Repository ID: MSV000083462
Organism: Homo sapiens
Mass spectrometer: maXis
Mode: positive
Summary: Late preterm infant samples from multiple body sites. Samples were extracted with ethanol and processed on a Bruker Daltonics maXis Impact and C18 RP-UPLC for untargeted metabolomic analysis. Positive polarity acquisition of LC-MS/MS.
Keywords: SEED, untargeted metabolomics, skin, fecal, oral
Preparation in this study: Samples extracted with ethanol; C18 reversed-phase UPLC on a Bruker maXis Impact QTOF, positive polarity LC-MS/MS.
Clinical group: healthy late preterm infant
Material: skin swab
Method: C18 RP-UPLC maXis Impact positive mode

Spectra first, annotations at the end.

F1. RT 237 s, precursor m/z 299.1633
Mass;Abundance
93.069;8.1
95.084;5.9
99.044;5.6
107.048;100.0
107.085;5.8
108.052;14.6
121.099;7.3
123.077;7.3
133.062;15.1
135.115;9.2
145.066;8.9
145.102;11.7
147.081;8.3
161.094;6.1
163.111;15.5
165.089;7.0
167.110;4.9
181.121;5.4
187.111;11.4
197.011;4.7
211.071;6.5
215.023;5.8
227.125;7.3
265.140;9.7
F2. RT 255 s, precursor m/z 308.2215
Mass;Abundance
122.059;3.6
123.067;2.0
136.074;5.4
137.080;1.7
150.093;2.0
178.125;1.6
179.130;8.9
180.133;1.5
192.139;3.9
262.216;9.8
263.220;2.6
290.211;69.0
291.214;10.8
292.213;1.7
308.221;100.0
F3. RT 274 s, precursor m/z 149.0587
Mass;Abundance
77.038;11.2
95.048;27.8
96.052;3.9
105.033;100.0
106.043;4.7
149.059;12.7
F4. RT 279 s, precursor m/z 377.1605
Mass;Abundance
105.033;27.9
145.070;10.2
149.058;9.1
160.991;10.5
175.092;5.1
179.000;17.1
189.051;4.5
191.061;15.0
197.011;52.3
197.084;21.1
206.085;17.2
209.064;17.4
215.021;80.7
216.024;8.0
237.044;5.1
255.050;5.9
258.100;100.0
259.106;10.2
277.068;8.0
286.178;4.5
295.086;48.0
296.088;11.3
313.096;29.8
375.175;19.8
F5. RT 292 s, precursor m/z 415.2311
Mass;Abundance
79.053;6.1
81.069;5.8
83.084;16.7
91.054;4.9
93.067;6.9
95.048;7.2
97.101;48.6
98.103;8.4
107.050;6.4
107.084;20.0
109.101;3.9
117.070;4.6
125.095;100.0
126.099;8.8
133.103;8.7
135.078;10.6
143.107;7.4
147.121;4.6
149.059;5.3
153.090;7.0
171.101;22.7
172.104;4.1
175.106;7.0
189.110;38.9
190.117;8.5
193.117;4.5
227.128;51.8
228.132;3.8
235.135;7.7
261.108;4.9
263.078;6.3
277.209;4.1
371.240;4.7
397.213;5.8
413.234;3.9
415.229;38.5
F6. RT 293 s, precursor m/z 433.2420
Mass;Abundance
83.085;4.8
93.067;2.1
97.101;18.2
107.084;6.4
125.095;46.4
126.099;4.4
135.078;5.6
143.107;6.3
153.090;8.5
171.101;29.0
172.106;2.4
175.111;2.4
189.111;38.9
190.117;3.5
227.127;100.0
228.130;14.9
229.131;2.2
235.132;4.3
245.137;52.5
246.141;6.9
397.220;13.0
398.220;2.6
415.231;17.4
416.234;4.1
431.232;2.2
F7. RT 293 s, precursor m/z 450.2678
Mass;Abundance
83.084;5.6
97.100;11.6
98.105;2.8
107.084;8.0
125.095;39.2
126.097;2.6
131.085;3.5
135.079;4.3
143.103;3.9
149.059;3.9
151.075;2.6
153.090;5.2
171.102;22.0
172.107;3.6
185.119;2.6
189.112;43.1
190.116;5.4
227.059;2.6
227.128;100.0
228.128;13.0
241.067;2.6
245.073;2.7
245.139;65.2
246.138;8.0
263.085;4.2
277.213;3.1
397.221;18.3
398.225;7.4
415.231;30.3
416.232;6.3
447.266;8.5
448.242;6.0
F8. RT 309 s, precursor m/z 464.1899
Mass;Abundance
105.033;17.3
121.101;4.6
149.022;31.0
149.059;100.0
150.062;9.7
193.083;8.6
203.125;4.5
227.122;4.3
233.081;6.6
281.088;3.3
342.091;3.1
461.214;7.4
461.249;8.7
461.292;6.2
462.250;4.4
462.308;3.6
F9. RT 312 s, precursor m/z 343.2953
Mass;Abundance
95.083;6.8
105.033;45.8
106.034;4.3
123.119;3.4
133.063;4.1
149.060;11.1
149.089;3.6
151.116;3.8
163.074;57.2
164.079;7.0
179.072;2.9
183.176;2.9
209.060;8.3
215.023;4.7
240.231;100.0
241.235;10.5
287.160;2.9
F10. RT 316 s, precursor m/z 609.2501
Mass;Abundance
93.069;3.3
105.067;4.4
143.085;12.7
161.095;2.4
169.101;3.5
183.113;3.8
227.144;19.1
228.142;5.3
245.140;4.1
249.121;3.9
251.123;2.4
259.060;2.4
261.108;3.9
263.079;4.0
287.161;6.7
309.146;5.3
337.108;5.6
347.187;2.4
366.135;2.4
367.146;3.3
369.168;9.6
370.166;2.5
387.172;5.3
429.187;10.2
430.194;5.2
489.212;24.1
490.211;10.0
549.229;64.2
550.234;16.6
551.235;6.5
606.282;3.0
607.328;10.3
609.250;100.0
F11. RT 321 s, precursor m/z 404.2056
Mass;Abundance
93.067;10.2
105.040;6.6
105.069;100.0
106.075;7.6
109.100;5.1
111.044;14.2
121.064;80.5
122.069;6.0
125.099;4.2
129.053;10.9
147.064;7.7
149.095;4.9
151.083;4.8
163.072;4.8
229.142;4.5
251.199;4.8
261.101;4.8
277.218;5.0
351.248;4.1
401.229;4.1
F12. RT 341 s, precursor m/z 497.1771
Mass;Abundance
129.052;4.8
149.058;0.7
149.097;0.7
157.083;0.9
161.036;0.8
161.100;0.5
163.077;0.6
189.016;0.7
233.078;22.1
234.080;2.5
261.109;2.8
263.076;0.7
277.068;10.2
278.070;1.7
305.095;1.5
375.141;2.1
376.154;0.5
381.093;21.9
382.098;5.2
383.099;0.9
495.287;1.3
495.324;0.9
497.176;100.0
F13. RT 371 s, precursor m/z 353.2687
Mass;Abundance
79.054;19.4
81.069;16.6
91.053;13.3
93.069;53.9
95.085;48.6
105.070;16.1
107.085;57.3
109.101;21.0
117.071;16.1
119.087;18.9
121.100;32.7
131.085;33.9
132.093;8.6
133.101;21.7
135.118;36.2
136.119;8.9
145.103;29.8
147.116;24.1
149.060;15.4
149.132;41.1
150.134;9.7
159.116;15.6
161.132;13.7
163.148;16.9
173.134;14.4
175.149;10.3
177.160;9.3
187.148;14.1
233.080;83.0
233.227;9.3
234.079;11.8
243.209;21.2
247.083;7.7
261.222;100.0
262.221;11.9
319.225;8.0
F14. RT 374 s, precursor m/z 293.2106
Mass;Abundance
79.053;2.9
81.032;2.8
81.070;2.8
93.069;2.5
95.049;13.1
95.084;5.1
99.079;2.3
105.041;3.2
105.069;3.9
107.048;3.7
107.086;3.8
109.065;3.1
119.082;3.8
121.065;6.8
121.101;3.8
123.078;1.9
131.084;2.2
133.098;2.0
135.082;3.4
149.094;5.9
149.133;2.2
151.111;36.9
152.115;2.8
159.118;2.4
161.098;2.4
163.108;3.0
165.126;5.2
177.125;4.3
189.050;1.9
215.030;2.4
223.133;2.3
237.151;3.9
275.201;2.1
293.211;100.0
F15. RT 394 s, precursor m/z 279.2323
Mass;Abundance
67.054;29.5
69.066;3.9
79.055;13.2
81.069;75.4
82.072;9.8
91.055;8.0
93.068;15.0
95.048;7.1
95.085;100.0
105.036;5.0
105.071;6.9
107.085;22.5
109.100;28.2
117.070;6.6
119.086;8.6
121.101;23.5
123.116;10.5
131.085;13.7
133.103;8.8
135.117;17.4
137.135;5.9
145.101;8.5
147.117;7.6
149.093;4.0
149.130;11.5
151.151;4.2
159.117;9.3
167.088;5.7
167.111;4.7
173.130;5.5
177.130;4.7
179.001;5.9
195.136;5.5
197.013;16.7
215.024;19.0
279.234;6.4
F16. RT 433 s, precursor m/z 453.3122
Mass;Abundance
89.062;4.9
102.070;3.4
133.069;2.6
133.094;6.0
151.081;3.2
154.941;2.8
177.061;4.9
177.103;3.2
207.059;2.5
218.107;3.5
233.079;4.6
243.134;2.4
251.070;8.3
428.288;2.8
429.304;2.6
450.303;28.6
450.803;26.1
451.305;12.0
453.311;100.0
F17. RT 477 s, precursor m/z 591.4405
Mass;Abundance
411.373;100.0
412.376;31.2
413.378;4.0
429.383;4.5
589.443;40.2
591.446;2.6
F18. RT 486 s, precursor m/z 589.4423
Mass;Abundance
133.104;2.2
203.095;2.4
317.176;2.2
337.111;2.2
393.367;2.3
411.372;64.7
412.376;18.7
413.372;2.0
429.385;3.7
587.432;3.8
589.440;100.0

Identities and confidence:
F1 (299.1633): Composition C19H23O3+; not identified further.
Assigned peaks: 187.111: C13H15O+ | 181.121: C11H17O2+ | 163.111: C11H15O+ | 147.081: C10H11O+ | 145.102: C11H13+ | 145.066: C10H9O+ | 107.085: C8H11+ | 107.048: C7H7O+ | 99.044: C5H7O2+ | 95.084: C7H11+ | 93.069: C7H9+
F2 (308.2215): Ion C18H30NO3+, likely [M+H]+ of C18H29NO3; structure open. Likely class: Pyridines and derivatives.
Possible structures for C18H29NO3 [M+H]+ (probability): 0.07 1-hydroxy-12-(5-hydroxy-6-methylpyridin-2-yl)dodecan-6-one, Cc1nc(CCCCCCC(=O)CCCCCO)ccc1O | 0.06 CCCCCc1nc(CCCCCCCC(=O)O)ccc1O (in silico) | 0.87 other
Assigned peaks: 308.221: C18H30NO3+ precursor | 290.211: C18H28NO2+ | 262.216: C17H28NO+ | 192.139: C12H18NO+ | 122.059: C7H8NO+
F3 (149.0587): Composition C9H9O2+; not identified further.
Possible structures (probability): 0.24 2-Hydroxyethyl benzoate, O=C(OCCO)c1ccccc1 as [M+H-H2O]+ | 0.16 Vinyl benzoate, C=COC(=O)c1ccccc1 as [M+H]+ | 0.60 other
Assigned peaks: 149.059: C9H9O2+ precursor | 105.033: C7H5O+ | 95.048: C6H7O+ | 77.038: C6H5+
F4 (377.1605): Not annotated.
F5 (415.2311): Composition C21H35O8+; not identified further.
Assigned peaks: 415.229: C21H35O8+ precursor | 371.240: C20H35O6+ | 263.078: C10H15O8+ | 235.135: C14H19O3+ | 227.128: C12H19O4+ | 171.101: C9H15O3+ | 153.090: C9H13O2+ | 149.059: C9H9O2+ | 143.107: C8H15O2+ | 133.103: C10H13+ | 125.095: C8H13O+ | 117.070: C9H9+ | 107.084: C8H11+ | 107.050: C7H7O+ | 97.101: C7H13+ | 95.048: C6H7O+ | 91.054: C7H7+ | 83.084: C6H11+ | 81.069: C6H9+ | 79.053: C6H7+
F6 (433.2420): Tentative composition C21H37O9+.
Assigned peaks: 415.231: C21H35O8+ | 397.220: C21H33O7+ | 245.137: C12H21O5+ | 235.132: C14H19O3+ | 227.127: C12H19O4+ | 189.111: C9H17O4+ | 171.101: C9H15O3+ | 153.090: C9H13O2+ | 143.107: C8H15O2+ | 125.095: C8H13O+ | 107.084: C8H11+ | 97.101: C7H13+ | 83.085: C6H11+
F7 (450.2678): Tentative composition C21H40NO9+.
Assigned peaks: 415.231: C21H35O8+ | 397.221: C21H33O7+ | 245.139: C12H21O5+ | 227.128: C12H19O4+ | 189.112: C9H17O4+ | 171.102: C9H15O3+ | 153.090: C9H13O2+ | 135.079: C9H11O+ | 125.095: C8H13O+ | 97.100: C7H13+ | 83.084: C6H11+
F8 (464.1899): Ion C23H30NO9+, likely [M+NH4]+ of C23H26O9; structure open. Likely class: Benzene and substituted derivatives.
Possible structures for C23H26O9 [M+NH4]+ (probability): 0.23 O=C(OCCOCCOC(=O)c1ccccc1C(=O)OCCOCCO)c1ccccc1 (in silico) | 0.77 other
Assigned peaks: 233.081: C13H13O4+ | 149.059: C9H9O2+ | 149.022: C8H5O3+ | 121.101: C9H13+ | 105.033: C7H5O+
F9 (343.2953): Composition C19H39N2O3+; not identified further. Likely class: Carboxylic acids and derivatives.
Assigned peaks: 240.231: C15H30NO+ | 163.074: C10H11O2+ | 149.060: C9H9O2+ | 105.033: C7H5O+
F10 (609.2501): Ion C28H42NaO13+, likely [M+Na]+ of C28H42O13; structure open.
Assigned peaks: 609.250: C28H42NaO13+ precursor | 549.229: C26H38NaO11+ | 429.187: C22H30NaO7+ | 369.168: C20H26NaO5+ | 337.108: C11H22NaO10+ | 287.161: C16H24NaO3+ | 263.079: C10H15O8+ | 261.108: C13H18NaO4+ | 245.140: C12H21O5+ | 227.144: C16H19O+ | 169.101: C13H13+ | 143.085: C11H11+
F11 (404.2056): Ion C22H30NO6+, likely [M+NH4]+ of C22H26O6; structure open.
Possible structures for C22H26O6 [M+NH4]+ (probability): 0.47 Cc1ccc(C2OC3COC(c4ccc(C)cc4)OC3C(C(O)CO)O2)cc1 | 0.09 Cc1ccc(C2OCC(C(O)C(O)C3COC(c4ccc(C)cc4)O3)O2)cc1 | 0.04 Cc1ccccc1C1OC2COC(c3ccccc3C)OC2C(C(O)CO)O1 | 0.03 Cc1ccc(C2OCC(C3OC(c4ccc(C)cc4)OC3C(O)CO)O2)cc1 | 0.37 other
Assigned peaks: 251.199: C16H27O2+ | 229.142: C12H21O4+ | 149.095: C10H13O+ | 147.064: C6H11O4+ | 129.053: C6H9O3+ | 121.064: C8H9O+ | 111.044: C6H7O2+ | 109.100: C8H13+ | 105.069: C8H9+
F12 (497.1771): Ion C25H30NaO9+, likely [M+Na]+ of C25H30O9; structure open. Likely class: Benzene and substituted derivatives.
Assigned peaks: 497.176: C25H30NaO9+ precursor | 381.093: C19H18NaO7+ | 277.068: C12H14NaO6+ | 261.109: C13H18NaO4+ | 233.078: C11H14NaO4+ | 157.083: C6H14NaO3+ | 129.052: C4H10NaO3+
F13 (353.2687): Ion C21H37O4+, likely [M+H]+ of C21H36O4; structure open.
Assigned peaks: 319.225: C20H31O3+ | 261.222: C18H29O+ | 243.209: C18H27+ | 233.227: C17H29+ | 187.148: C14H19+ | 175.149: C13H19+ | 173.134: C13H17+ | 163.148: C12H19+ | 161.132: C12H17+ | 159.116: C12H15+ | 149.132: C11H17+ | 149.060: C9H9O2+ | 147.116: C11H15+ | 145.103: C11H13+ | 135.118: C10H15+ | 133.101: C10H13+ | 131.085: C10H11+ | 121.100: C9H13+ | 119.087: C9H11+ | 117.071: C9H9+ | 109.101: C8H13+ | 107.085: C8H11+ | 105.070: C8H9+ | 95.085: C7H11+ | 93.069: C7H9+ | 91.053: C7H7+ | 81.069: C6H9+ | 79.054: C6H7+
F14 (293.2106): Composition C18H29O3+; not identified further.
Assigned peaks: 293.211: C18H29O3+ precursor | 275.201: C18H27O2+ | 237.151: C14H21O3+ | 223.133: C13H19O3+ | 165.126: C11H17O+ | 161.098: C11H13O+ | 159.118: C12H15+ | 151.111: C10H15O+ | 149.133: C11H17+ | 135.082: C9H11O+ | 131.084: C10H11+ | 121.101: C9H13+ | 121.065: C8H9O+ | 109.065: C7H9O+ | 107.086: C8H11+ | 107.048: C7H7O+ | 105.069: C8H9+ | 99.079: C6H11O+ | 95.049: C6H7O+ | 93.069: C7H9+ | 81.070: C6H9+ | 81.032: C5H5O+ | 79.053: C6H7+
F15 (279.2323): Composition C18H31O2+; not identified further. Likely class: Fatty Acyls.
Assigned peaks: 279.234: C18H31O2+ precursor | 147.117: C11H15+ | 145.101: C11H13+ | 135.117: C10H15+ | 133.103: C10H13+ | 131.085: C10H11+ | 123.116: C9H15+ | 121.101: C9H13+ | 119.086: C9H11+ | 117.070: C9H9+ | 109.100: C8H13+ | 107.085: C8H11+ | 105.071: C8H9+ | 95.085: C7H11+ | 95.048: C6H7O+ | 93.068: C7H9+ | 91.055: C7H7+ | 81.069: C6H9+ | 79.055: C6H7+ | 67.054: C5H7+
F16 (453.3122): Unknown.
F17 (591.4405): Unknown.
F18 (589.4423): C33H55F2N6O+ fits the precursor and fragments; [M+H]+ of C33H54F2N6O. Structure not assigned.
Assigned peaks: 589.440: C33H55F2N6O+ precursor | 429.385: C28H49N2O+
